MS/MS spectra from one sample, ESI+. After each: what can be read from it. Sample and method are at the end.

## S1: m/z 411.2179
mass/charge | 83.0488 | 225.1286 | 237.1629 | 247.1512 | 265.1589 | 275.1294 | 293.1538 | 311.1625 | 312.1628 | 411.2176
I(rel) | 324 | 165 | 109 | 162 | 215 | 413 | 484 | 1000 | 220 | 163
ann | C5H7O+ | C16H17O+ | C18H21+ | C12H23O5+ | C19H21O+ | C16H19O4+ | C20H21O2+ | C20H23O3+ | - | precursor
Result: Composition C25H31O5+; not identified further. Observed at 2.7 min.

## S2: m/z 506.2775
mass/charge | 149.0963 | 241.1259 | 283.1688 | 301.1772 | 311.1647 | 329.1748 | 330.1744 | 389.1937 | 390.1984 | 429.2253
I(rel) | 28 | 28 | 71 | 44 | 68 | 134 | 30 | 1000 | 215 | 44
ann | - | - | C19H23O2+ | C19H25O3+ | C20H23O3+ | C20H25O4+ | - | C22H29O6+ | - | C25H33O6+
Result: Ion C27H40NO8+, likely [M+NH4]+ of C27H36O8; structure open. Observed at 2.8 min.

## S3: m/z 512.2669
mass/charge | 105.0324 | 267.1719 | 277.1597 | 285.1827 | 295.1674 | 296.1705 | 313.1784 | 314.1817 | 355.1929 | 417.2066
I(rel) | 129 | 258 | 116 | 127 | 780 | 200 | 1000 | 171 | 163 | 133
ann | C7H5O+ | C19H23O+ | C20H21O+ | C19H25O2+ | - | - | C20H25O3+ | - | C22H27O4+ | C27H29O4+
Result: Ion C29H38NO7+, likely [M+NH4]+ of C29H34O7; structure open. Observed at 3.4 min.

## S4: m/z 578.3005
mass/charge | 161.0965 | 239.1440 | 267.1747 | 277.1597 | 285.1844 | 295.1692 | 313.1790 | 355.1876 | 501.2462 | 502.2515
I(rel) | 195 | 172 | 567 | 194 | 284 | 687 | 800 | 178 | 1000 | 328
ann | C11H13O+ | C17H19O+ | C19H23O+ | C20H21O+ | C19H25O2+ | - | C20H25O3+ | C22H27O4+ | C28H37O8+ | -
Result: Ion C30H44NO10+, likely [M+NH4]+ of C30H40O10; structure open. Observed at 3.6 min.

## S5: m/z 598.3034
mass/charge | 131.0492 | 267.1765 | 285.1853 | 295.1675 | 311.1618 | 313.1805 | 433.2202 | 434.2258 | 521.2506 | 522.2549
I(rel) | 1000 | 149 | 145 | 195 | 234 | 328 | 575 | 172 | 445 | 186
ann | C9H7O+ | - | C19H25O2+ | - | C20H23O3+ | C20H25O3+ | - | - | C31H37O7+ | -
Result: Ion C33H44NO9+, likely [M+NH4]+ of C33H40O9; structure open. Observed at 3.7 min.

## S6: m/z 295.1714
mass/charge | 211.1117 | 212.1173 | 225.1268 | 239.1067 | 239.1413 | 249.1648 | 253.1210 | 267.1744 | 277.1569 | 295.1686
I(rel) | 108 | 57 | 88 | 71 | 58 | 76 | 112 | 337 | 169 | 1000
ann | C15H15O+ | - | C16H17O+ | C16H15O2+ | C17H19O+ | C19H21+ | C17H17O2+ | C19H23O+ | C20H21O+ | -
Result: Composition C20H23O2+; not identified further. Observed at 4.1 min.

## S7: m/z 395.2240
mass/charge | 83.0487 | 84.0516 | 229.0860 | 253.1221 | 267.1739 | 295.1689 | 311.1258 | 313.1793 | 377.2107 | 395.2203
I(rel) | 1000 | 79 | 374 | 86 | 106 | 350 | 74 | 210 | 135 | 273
ann | C5H7O+ | - | C14H13O3+ | C17H17O2+ | C19H23O+ | - | C19H19O4+ | C20H25O3+ | C25H29O3+ | precursor
Result: Composition C25H31O4+; not identified further. Observed at 4.1 min.

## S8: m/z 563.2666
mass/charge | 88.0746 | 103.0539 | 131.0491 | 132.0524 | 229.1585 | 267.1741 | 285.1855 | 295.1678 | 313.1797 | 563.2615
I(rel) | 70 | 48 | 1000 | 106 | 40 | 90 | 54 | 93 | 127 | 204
ann | - | C8H7+ | C9H7O+ | - | - | C19H23O+ | C19H25O2+ | - | C20H25O3+ | precursor
Result: Composition C33H39O8+; not identified further. Observed at 4.2 min.

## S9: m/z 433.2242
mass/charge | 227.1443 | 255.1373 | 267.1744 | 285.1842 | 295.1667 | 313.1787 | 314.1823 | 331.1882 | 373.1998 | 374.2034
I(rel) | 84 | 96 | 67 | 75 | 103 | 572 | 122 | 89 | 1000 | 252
ann | C16H19O+ | C17H19O2+ | C19H23O+ | C19H25O2+ | - | C20H25O3+ | - | C20H27O4+ | C22H29O5+ | -
Result: Ion C24H33O7+, likely [M+H]+ of C24H32O7; structure open. Observed at 4.3 min.

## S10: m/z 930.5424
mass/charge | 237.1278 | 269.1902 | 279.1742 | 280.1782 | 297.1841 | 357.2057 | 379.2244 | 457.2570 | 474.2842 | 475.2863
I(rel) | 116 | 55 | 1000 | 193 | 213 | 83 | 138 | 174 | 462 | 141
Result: No annotation. Observed at 4.8 min.

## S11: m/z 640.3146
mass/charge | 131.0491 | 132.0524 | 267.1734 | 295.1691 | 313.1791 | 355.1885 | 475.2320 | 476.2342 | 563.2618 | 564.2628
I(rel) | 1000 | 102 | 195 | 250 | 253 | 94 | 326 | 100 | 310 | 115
ann | C9H7O+ | - | C19H23O+ | - | C20H25O3+ | C22H27O4+ | C26H35O8+ | - | C33H39O8+ | -
Result: Ion C35H46NO10+, likely [M+NH4]+ of C35H42O10; structure open. Observed at 5.7 min.

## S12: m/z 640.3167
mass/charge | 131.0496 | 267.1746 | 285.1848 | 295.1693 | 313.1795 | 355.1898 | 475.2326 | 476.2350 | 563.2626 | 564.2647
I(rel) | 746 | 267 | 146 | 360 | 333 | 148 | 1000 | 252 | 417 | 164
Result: Not annotated. Observed at 6.0 min.

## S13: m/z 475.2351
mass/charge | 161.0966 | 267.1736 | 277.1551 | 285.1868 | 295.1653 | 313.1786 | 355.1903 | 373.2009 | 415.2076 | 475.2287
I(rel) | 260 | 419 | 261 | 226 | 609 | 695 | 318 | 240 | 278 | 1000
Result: Not annotated. Observed at 6.1 min.

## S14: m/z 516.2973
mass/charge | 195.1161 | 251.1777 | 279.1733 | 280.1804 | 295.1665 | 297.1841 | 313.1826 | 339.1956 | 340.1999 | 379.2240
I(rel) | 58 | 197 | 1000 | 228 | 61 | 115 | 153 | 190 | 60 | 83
ann | C15H15+ | C19H23+ | C20H23O+ | - | - | C20H25O2+ | C20H25O3+ | C22H27O3+ | - | C25H31O3+
Result: Ion C29H42NO7+, likely [M+NH4]+ of C29H38O7; structure open. Likely class: Prenol lipids. Observed at 6.1 min.

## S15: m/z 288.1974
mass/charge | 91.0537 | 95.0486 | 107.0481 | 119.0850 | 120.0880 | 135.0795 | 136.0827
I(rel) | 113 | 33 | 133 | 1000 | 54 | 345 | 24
ann | C7H7+ | - | C7H7O+ | C9H11+ | - | C9H11O+ | -
Result: Ion C18H26NO2+, likely [M+NH4]+ of C18H22O2; structure open. Likely class: Benzene and substituted derivatives. Observed at 6.6 min.
Structure candidates for C18H22O2 [M+NH4]+, most likely first: Dicumyl peroxide, CC(C)(OOC(C)(C)c1ccccc1)c1ccccc1: 10%; none of these: 90%

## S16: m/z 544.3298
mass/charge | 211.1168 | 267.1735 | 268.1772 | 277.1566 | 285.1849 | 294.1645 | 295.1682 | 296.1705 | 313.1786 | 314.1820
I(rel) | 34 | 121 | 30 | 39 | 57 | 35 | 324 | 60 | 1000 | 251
ann | - | C19H23O+ | - | - | C19H25O2+ | - | - | - | C20H25O3+ | -
Result: Ion C31H46NO7+, likely [M+NH4]+ of C31H42O7; structure open. Likely class: Prenol lipids. Observed at 6.8 min.

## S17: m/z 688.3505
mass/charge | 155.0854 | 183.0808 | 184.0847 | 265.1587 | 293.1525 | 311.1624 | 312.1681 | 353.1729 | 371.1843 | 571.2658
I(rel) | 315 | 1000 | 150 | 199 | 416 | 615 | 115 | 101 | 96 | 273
ann | C12H11+ | C13H11O+ | - | C19H21O+ | C20H21O2+ | C20H23O3+ | - | C22H25O4+ | C22H27O5+ | C35H39O7+
Result: Ion C40H50NO9+, likely [M+NH4]+ of C40H46O9; structure open. Likely class: Prenol lipids. Observed at 6.9 min.

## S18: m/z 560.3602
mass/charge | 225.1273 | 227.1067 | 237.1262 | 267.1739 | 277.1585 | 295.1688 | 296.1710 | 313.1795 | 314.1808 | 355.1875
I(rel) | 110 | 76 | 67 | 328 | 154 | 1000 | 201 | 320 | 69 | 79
ann | C16H17O+ | C15H15O2+ | C17H17O+ | C19H23O+ | C20H21O+ | - | - | C20H25O3+ | - | C22H27O4+
Result: Ion C32H50NO7+, likely [M+NH4]+ of C32H46O7; structure open. Likely class: Prenol lipids. Observed at 7.2 min.

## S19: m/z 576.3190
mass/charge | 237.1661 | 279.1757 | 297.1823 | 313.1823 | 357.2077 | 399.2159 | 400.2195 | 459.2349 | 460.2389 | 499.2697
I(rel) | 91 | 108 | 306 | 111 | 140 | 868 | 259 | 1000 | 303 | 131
ann | C18H21+ | C20H23O+ | C20H25O2+ | - | - | C24H31O5+ | - | C26H35O7+ | - | C29H39O7+
Result: Ion C31H46NO9+, likely [M+NH4]+ of C31H42O9; structure open. Observed at 7.7 min.

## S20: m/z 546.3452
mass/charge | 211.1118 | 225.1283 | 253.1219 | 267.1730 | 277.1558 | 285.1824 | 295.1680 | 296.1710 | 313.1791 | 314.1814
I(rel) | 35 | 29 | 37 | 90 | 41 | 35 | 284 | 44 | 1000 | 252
ann | - | - | - | C19H23O+ | C20H21O+ | - | - | - | C20H25O3+ | -
Result: Ion C31H48NO7+, likely [M+NH4]+ of C31H44O7; structure open. Observed at 7.7 min.

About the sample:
Organism: Euphorbia abdelkuri
Instrument: Maxis II q-TOF
Study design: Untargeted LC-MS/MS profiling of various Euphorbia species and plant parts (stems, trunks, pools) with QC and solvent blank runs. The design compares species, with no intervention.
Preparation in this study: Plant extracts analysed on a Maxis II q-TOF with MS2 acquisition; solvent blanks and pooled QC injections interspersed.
Dataset: Various plant parts
